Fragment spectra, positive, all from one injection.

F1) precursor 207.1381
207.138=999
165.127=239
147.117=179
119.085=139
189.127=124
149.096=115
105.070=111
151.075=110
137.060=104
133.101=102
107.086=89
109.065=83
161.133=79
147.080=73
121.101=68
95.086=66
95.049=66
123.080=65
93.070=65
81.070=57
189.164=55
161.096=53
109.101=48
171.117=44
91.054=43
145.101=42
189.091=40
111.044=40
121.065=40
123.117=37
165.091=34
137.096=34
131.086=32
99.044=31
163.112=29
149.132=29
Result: The ion is C13H19O2+. (p = 1.00). Retention time: 8.8 min.
Fragment ions: 207.138 = C13H19O2+ precursor; 189.127 = C13H17O+ loss of H2O; 171.117 = C13H15+ loss of 2 H2O; 165.127 = C11H17O+ loss of C2H2O; 165.091 = C10H13O2+ loss of C3H6; 163.112 = C11H15O+ loss of C2H4O; 161.133 = C12H17+ loss of CH2O2; 161.096 = C11H13O+ loss of C2H6O; 151.075 = C9H11O2+ loss of C4H8; 149.132 = C11H17+ loss of C2H2O2; 149.096 = C10H13O+ loss of C3H6O; 147.117 = C11H15+ loss of C2H4O2; 147.080 = C10H11O+ loss of C3H8O; 137.096 = C9H13O+ loss of C4H6O; 137.060 = C8H9O2+ loss of C5H10; 131.086 = C10H11+ loss of C3H8O2; 123.117 = C9H15+ loss of C4H4O2; 121.065 = C8H9O+ loss of C5H10O; 119.085 = C9H11+ loss of C4H8O2; 111.044 = C6H7O2+ loss of C7H12; 109.101 = C8H13+ loss of C5H6O2; 109.065 = C7H9O+ loss of C6H10O; 107.086 = C8H11+ loss of C5H8O2; 105.070 = C8H9+ loss of C5H10O2; 99.044 = C5H7O2+ loss of C8H12; 95.086 = C7H11+ loss of C6H8O2; 95.049 = C6H7O+ loss of C7H12O; 93.070 = C7H9+ loss of C6H10O2; 91.054 = C7H7+ loss of C6H12O2; 81.070 = C6H9+ loss of C7H10O2

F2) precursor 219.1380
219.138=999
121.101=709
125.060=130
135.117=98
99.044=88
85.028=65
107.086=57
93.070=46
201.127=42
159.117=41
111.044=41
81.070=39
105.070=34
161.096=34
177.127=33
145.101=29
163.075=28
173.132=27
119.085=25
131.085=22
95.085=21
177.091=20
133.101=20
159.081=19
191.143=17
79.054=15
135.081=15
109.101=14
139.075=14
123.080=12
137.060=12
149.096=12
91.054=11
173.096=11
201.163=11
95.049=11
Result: The ion is C14H19O2+. Possibly formed in the source. (p = 1.00). Retention time: 8.8 min.
Fragment ions: 219.138 = C14H19O2+ precursor; 201.127 = C14H17O+ loss of H2O; 177.127 = C12H17O+ loss of C2H2O; 161.096 = C11H13O+ loss of C3H6O; 159.117 = C12H15+ loss of C2H4O2; 135.117 = C10H15+ loss of C4H4O2; 125.060 = C7H9O2+ loss of C7H10; 111.044 = C6H7O2+ loss of C8H12; 107.086 = C8H11+ loss of C6H8O2; 105.070 = C8H9+ loss of C6H10O2; 99.044 = C5H7O2+ loss of C9H12; 93.070 = C7H9+ loss of C7H10O2; 85.028 = C4H5O2+ loss of C10H14; 81.070 = C6H9+ loss of C8H10O2

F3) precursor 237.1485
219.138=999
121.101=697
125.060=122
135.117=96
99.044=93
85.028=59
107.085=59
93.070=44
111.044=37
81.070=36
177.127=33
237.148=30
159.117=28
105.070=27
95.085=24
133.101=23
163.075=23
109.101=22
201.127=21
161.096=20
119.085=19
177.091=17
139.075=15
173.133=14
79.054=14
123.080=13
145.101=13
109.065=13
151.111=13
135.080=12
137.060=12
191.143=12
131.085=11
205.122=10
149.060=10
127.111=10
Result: C14H21O3+; most likely C14H20O3 as [M+H]+. No structure assigned. (p = 0.97). Retention time: 8.8 min.
Fragment ions: 237.148 = C14H21O3+ precursor; 219.138 = C14H19O2+ loss of H2O; 135.117 = C10H15+ loss of C4H6O3; 125.060 = C7H9O2+ loss of C7H12O; 107.085 = C8H11+ loss of C6H10O3; 99.044 = C5H7O2+ loss of C9H14O; 93.070 = C7H9+ loss of C7H12O3; 85.028 = C4H5O2+ loss of C10H16O

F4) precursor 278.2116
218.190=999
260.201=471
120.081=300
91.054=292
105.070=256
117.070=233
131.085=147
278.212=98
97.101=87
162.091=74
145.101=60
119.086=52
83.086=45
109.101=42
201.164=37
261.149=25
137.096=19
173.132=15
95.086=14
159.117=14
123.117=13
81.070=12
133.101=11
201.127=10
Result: C17H28NO2+; most likely C17H27NO2 as [M+H]+. No structure assigned. (p = 0.99). Retention time: 8.9 min.
Candidates for C17H27NO2 [M+H]+, with the chance of each: CCCCCCC(O)C(Cc1ccccc1)NC(C)=O (in silico), p=0.12; something else, p=0.88
Fragment ions: 278.212 = C17H28NO2+ precursor; 260.201 = C17H26NO+ loss of H2O; 218.190 = C15H24N+ loss of C2H4O2; 162.091 = C10H12NO+ loss of C7H16O; 131.085 = C10H11+ loss of C7H17NO2; 120.081 = C8H10N+ loss of C9H18O2; 119.086 = C9H11+ loss of C8H17NO2; 117.070 = C9H9+ loss of C8H19NO2; 109.101 = C8H13+ loss of C9H15NO2; 105.070 = C8H9+ loss of C9H19NO2; 97.101 = C7H13+ loss of C10H15NO2; 91.054 = C7H7+ loss of C10H21NO2; 83.086 = C6H11+ loss of C11H17NO2

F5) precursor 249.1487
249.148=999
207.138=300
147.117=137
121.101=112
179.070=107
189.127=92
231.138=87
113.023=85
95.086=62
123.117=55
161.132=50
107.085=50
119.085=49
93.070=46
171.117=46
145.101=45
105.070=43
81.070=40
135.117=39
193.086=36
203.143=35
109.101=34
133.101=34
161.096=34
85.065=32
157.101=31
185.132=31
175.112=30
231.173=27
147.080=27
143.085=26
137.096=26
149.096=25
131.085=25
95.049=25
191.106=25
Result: The ion is C15H21O3+. (p = 1.00). Retention time: 8.9 min.
Fragment ions: 249.148 = C15H21O3+ precursor; 231.138 = C15H19O2+ loss of H2O; 207.138 = C13H19O2+ loss of C2H2O; 203.143 = C14H19O+ loss of CH2O2; 193.086 = C11H13O3+ loss of C4H8; 191.106 = C12H15O2+ loss of C3H6O; 189.127 = C13H17O+ loss of C2H4O2; 185.132 = C14H17+ loss of CH2O2 + H2O; 179.070 = C10H11O3+ loss of C5H10; 175.112 = C12H15O+ loss of C3H6O2; 171.117 = C13H15+ loss of C2H6O3; 161.132 = C12H17+ loss of C3H4O3; 161.096 = C11H13O+ loss of C4H8O2; 157.101 = C12H13+ loss of C3H8O3; 149.096 = C10H13O+ loss of C5H8O2; 147.117 = C11H15+ loss of C4H6O3; 147.080 = C10H11O+ loss of C5H10O2; 143.085 = C11H11+ loss of C4H10O3; 137.096 = C9H13O+ loss of C6H8O2; 135.117 = C10H15+ loss of C5H6O3; 131.085 = C10H11+ loss of C5H10O3; 123.117 = C9H15+ loss of C6H6O3; 119.085 = C9H11+ loss of C6H10O3; 113.023 = C5H5O3+ loss of C10H16; 109.101 = C8H13+ loss of C7H8O3; 107.085 = C8H11+ loss of C7H10O3; 105.070 = C8H9+ loss of C7H12O3; 95.086 = C7H11+ loss of C8H10O3; 95.049 = C6H7O+ loss of C9H14O2; 93.070 = C7H9+ loss of C8H12O3; 85.065 = C5H9O+ loss of C10H12O2; 81.070 = C6H9+ loss of C9H12O3

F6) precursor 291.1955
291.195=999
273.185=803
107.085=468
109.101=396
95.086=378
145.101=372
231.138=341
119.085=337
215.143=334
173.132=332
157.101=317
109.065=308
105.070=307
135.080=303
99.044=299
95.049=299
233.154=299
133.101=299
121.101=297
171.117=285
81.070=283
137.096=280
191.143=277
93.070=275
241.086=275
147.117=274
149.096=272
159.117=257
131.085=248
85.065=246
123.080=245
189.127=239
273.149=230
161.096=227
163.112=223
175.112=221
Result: The ion is C18H27O3+. (p = 1.00). Retention time: 8.9 min.
Fragment ions: 291.195 = C18H27O3+ precursor; 273.185 = C18H25O2+ loss of H2O; 233.154 = C15H21O2+ loss of C3H6O; 231.138 = C15H19O2+ loss of C3H8O; 215.143 = C15H19O+ loss of C3H8O2; 191.143 = C13H19O+ loss of C5H8O2; 189.127 = C13H17O+ loss of C5H10O2; 175.112 = C12H15O+ loss of C6H12O2; 173.132 = C13H17+ loss of C5H10O3; 171.117 = C13H15+ loss of C5H12O3; 163.112 = C11H15O+ loss of C7H12O2; 161.096 = C11H13O+ loss of C7H14O2; 159.117 = C12H15+ loss of C6H12O3; 157.101 = C12H13+ loss of C6H14O3; 149.096 = C10H13O+ loss of C8H14O2; 147.117 = C11H15+ loss of C7H12O3; 137.096 = C9H13O+ loss of C9H14O2; 135.080 = C9H11O+ loss of C9H16O2; 131.085 = C10H11+ loss of C8H16O3; 119.085 = C9H11+ loss of C9H16O3; 109.101 = C8H13+ loss of C10H14O3; 109.065 = C7H9O+ loss of C11H18O2; 107.085 = C8H11+ loss of C10H16O3; 105.070 = C8H9+ loss of C10H18O3; 99.044 = C5H7O2+ loss of C13H20O; 95.086 = C7H11+ loss of C11H16O3; 95.049 = C6H7O+ loss of C12H20O2; 93.070 = C7H9+ loss of C11H18O3; 85.065 = C5H9O+; 81.070 = C6H9+

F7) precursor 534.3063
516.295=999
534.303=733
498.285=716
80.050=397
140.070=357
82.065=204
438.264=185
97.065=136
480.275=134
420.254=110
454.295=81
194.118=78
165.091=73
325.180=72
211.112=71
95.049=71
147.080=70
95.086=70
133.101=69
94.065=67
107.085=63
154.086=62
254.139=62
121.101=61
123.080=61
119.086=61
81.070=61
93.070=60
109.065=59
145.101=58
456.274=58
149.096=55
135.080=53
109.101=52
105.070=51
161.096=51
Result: C29H44NO8+; most likely C29H43NO8 as [M+H]+. No structure assigned. (p = 0.81). Retention time: 8.9 min.
Fragment ions: 534.303 = C29H44NO8+ precursor; 516.295 = C29H42NO7+ loss of H2O; 498.285 = C29H40NO6+ loss of 2 H2O; 480.275 = C29H38NO5+ loss of 3 H2O; 456.274 = C27H38NO5+ loss of C2H6O3; 454.295 = C28H40NO4+ loss of CH4O4; 438.264 = C27H36NO4+ loss of C2H8O4; 420.254 = C27H34NO3+ loss of C2H10O5; 325.180 = C21H25O3+; 254.139 = C13H20NO4+; 211.112 = C15H15O+; 194.118 = C11H16NO2+; 165.091 = C10H13O2+; 161.096 = C11H13O+; 154.086 = C8H12NO2+; 149.096 = C10H13O+; 147.080 = C10H11O+; 140.070 = C7H10NO2+; 135.080 = C9H11O+; 119.086 = C9H11+; 109.101 = C8H13+; 109.065 = C7H9O+; 107.085 = C8H11+; 105.070 = C8H9+; 97.065 = C6H9O+; 95.086 = C7H11+; 95.049 = C6H7O+; 94.065 = C6H8N+; 93.070 = C7H9+; 82.065 = C5H8N+; 81.070 = C6H9+; 80.050 = C5H6N+

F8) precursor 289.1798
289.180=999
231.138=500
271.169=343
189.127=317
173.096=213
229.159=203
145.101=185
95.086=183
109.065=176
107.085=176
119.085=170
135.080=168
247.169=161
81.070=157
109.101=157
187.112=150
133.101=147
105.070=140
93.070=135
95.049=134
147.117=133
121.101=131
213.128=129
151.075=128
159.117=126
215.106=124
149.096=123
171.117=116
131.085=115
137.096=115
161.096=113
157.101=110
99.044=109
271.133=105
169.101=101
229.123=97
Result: The ion is C18H25O3+. (p = 0.99). Retention time: 8.9 min.
Fragment ions: 289.180 = C18H25O3+ precursor; 271.169 = C18H23O2+ loss of H2O; 247.169 = C16H23O2+ loss of C2H2O; 231.138 = C15H19O2+ loss of C3H6O; 229.159 = C16H21O+ loss of C2H4O2; 229.123 = C15H17O2+ loss of C3H8O; 215.106 = C14H15O2+ loss of C4H10O; 213.128 = C15H17O+ loss of C3H8O2; 189.127 = C13H17O+ loss of C5H8O2; 187.112 = C13H15O+ loss of C5H10O2; 173.096 = C12H13O+ loss of C6H12O2; 171.117 = C13H15+ loss of C5H10O3; 169.101 = C13H13+ loss of C5H12O3; 161.096 = C11H13O+ loss of C7H12O2; 159.117 = C12H15+ loss of C6H10O3; 157.101 = C12H13+ loss of C6H12O3; 151.075 = C9H11O2+ loss of C9H14O; 149.096 = C10H13O+ loss of C8H12O2; 147.117 = C11H15+ loss of C7H10O3; 137.096 = C9H13O+ loss of C9H12O2; 135.080 = C9H11O+ loss of C9H14O2; 131.085 = C10H11+ loss of C8H14O3; 119.085 = C9H11+ loss of C9H14O3; 109.101 = C8H13+ loss of C10H12O3; 109.065 = C7H9O+ loss of C11H16O2; 107.085 = C8H11+ loss of C10H14O3; 105.070 = C8H9+ loss of C10H16O3; 99.044 = C5H7O2+ loss of C13H18O; 95.086 = C7H11+ loss of C11H14O3; 95.049 = C6H7O+ loss of C12H18O2; 93.070 = C7H9+ loss of C11H16O3; 81.070 = C6H9+

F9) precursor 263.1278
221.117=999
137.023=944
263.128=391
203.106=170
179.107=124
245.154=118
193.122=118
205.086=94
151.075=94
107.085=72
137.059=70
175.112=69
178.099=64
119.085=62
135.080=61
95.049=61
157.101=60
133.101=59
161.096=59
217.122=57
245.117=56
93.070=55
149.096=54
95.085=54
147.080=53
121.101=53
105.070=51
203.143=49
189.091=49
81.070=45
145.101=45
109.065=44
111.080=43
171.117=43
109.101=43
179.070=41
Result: The ion is C15H19O4+. (p = 1.00). Retention time: 8.9 min.
Fragment ions: 263.128 = C15H19O4+ precursor; 245.117 = C15H17O3+ loss of H2O; 221.117 = C13H17O3+ loss of C2H2O; 217.122 = C14H17O2+ loss of CH2O2; 205.086 = C12H13O3+ loss of C3H6O; 203.106 = C13H15O2+ loss of C2H4O2; 193.122 = C12H17O2+ loss of C3H2O2; 189.091 = C12H13O2+ loss of C3H6O2; 179.107 = C11H15O2+ loss of C4H4O2; 179.070 = C10H11O3+ loss of C5H8O; 175.112 = C12H15O+ loss of C3H4O3; 171.117 = C13H15+ loss of C2H4O4; 161.096 = C11H13O+ loss of C4H6O3; 157.101 = C12H13+ loss of C3H6O4; 151.075 = C9H11O2+ loss of C6H8O2; 149.096 = C10H13O+ loss of C5H6O3; 147.080 = C10H11O+ loss of C5H8O3; 137.059 = C8H9O2+ loss of C7H10O2; 137.023 = C7H5O3+ loss of C8H14O; 135.080 = C9H11O+ loss of C6H8O3; 119.085 = C9H11+ loss of C6H8O4; 111.080 = C7H11O+ loss of C8H8O3; 109.101 = C8H13+ loss of C7H6O4; 109.065 = C7H9O+ loss of C8H10O3; 107.085 = C8H11+ loss of C7H8O4; 105.070 = C8H9+ loss of C7H10O4; 95.085 = C7H11+ loss of C8H8O4; 95.049 = C6H7O+ loss of C9H12O3; 93.070 = C7H9+ loss of C8H10O4; 81.070 = C6H9+ loss of C9H10O4

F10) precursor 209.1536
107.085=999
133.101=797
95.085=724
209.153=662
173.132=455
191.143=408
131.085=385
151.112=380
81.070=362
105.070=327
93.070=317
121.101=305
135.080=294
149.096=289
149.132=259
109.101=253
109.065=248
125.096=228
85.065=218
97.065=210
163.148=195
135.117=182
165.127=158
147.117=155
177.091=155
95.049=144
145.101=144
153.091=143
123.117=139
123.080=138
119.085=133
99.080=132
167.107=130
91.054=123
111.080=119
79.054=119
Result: The ion is C13H21O2+. (p = 1.00). Retention time: 8.9 min.
Fragment ions: 209.153 = C13H21O2+ precursor; 191.143 = C13H19O+ loss of H2O; 173.132 = C13H17+ loss of 2 H2O; 167.107 = C10H15O2+ loss of C3H6; 165.127 = C11H17O+ loss of C2H4O; 163.148 = C12H19+ loss of CH2O2; 153.091 = C9H13O2+ loss of C4H8; 151.112 = C10H15O+ loss of C3H6O; 149.132 = C11H17+ loss of C2H4O2; 149.096 = C10H13O+ loss of C3H8O; 147.117 = C11H15+ loss of C2H6O2; 135.117 = C10H15+ loss of C3H6O2; 135.080 = C9H11O+ loss of C4H10O; 131.085 = C10H11+ loss of C3H10O2; 125.096 = C8H13O+ loss of C5H8O; 123.117 = C9H15+ loss of C4H6O2; 119.085 = C9H11+ loss of C4H10O2; 111.080 = C7H11O+ loss of C6H10O; 109.101 = C8H13+ loss of C5H8O2; 109.065 = C7H9O+ loss of C6H12O; 107.085 = C8H11+ loss of C5H10O2; 105.070 = C8H9+ loss of C5H12O2; 99.080 = C6H11O+ loss of C7H10O; 97.065 = C6H9O+ loss of C7H12O; 95.085 = C7H11+ loss of C6H10O2; 95.049 = C6H7O+ loss of C7H14O; 93.070 = C7H9+ loss of C6H12O2; 91.054 = C7H7+ loss of C6H14O2; 85.065 = C5H9O+ loss of C8H12O; 81.070 = C6H9+ loss of C7H12O2; 79.054 = C6H7+ loss of C7H14O2

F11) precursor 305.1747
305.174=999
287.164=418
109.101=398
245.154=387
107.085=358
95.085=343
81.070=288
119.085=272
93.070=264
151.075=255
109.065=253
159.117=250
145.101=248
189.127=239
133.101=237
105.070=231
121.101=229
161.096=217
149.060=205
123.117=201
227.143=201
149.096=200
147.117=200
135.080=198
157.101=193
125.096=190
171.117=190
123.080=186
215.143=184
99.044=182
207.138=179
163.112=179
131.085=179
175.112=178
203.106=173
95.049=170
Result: The ion is C18H25O4+. (p = 1.00). Retention time: 9.0 min.
Fragment ions: 305.174 = C18H25O4+ precursor; 287.164 = C18H23O3+ loss of H2O; 245.154 = C16H21O2+ loss of C2H4O2; 227.143 = C16H19O+ loss of C2H6O3; 215.143 = C15H19O+ loss of C3H6O3; 207.138 = C13H19O2+ loss of C5H6O2; 203.106 = C13H15O2+ loss of C5H10O2; 189.127 = C13H17O+ loss of C5H8O3; 175.112 = C12H15O+ loss of C6H10O3; 171.117 = C13H15+ loss of C5H10O4; 163.112 = C11H15O+ loss of C7H10O3; 161.096 = C11H13O+ loss of C7H12O3; 159.117 = C12H15+ loss of C6H10O4; 157.101 = C12H13+ loss of C6H12O4; 151.075 = C9H11O2+ loss of C9H14O2; 149.096 = C10H13O+ loss of C8H12O3; 149.060 = C9H9O2+ loss of C9H16O2; 147.117 = C11H15+ loss of C7H10O4; 135.080 = C9H11O+ loss of C9H14O3; 131.085 = C10H11+ loss of C8H14O4; 125.096 = C8H13O+ loss of C10H12O3; 123.117 = C9H15+ loss of C9H10O4; 119.085 = C9H11+ loss of C9H14O4; 109.101 = C8H13+ loss of C10H12O4; 109.065 = C7H9O+ loss of C11H16O3; 107.085 = C8H11+ loss of C10H14O4; 105.070 = C8H9+; 99.044 = C5H7O2+; 95.085 = C7H11+; 95.049 = C6H7O+; 93.070 = C7H9+; 81.070 = C6H9+

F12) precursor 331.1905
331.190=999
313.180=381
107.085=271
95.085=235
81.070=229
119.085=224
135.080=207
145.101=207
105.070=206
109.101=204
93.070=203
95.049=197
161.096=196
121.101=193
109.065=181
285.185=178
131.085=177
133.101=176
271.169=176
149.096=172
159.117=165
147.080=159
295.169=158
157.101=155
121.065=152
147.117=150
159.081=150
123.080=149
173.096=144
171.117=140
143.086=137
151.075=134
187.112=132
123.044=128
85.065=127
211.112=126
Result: The ion is C20H27O4+. (p = 0.99). Retention time: 9.0 min.
Fragment ions: 331.190 = C20H27O4+ precursor; 313.180 = C20H25O3+ loss of H2O; 295.169 = C20H23O2+ loss of 2 H2O; 285.185 = C19H25O2+ loss of CH2O2; 271.169 = C18H23O2+ loss of C2H4O2; 211.112 = C15H15O+ loss of C5H12O3; 187.112 = C13H15O+ loss of C7H12O3; 173.096 = C12H13O+ loss of C8H14O3; 171.117 = C13H15+ loss of C7H12O4; 161.096 = C11H13O+ loss of C9H14O3; 159.117 = C12H15+ loss of C8H12O4; 159.081 = C11H11O+ loss of C9H16O3; 157.101 = C12H13+ loss of C8H14O4; 151.075 = C9H11O2+ loss of C11H16O2; 149.096 = C10H13O+ loss of C10H14O3; 147.117 = C11H15+ loss of C9H12O4; 147.080 = C10H11O+ loss of C10H16O3; 143.086 = C11H11+ loss of C9H16O4; 135.080 = C9H11O+ loss of C11H16O3; 131.085 = C10H11+; 123.044 = C7H7O2+; 121.065 = C8H9O+; 119.085 = C9H11+; 109.101 = C8H13+; 109.065 = C7H9O+; 107.085 = C8H11+; 105.070 = C8H9+; 95.085 = C7H11+; 95.049 = C6H7O+; 93.070 = C7H9+; 85.065 = C5H9O+; 81.070 = C6H9+

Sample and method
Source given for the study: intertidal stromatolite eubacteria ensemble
Acquired on: Q Exactive
Run details: site: S7; material: pool water (dissolved organic matter); setting: stromatolite barrage pool; method: C18 reverse phase, positive ESI, Q Exactive
Project: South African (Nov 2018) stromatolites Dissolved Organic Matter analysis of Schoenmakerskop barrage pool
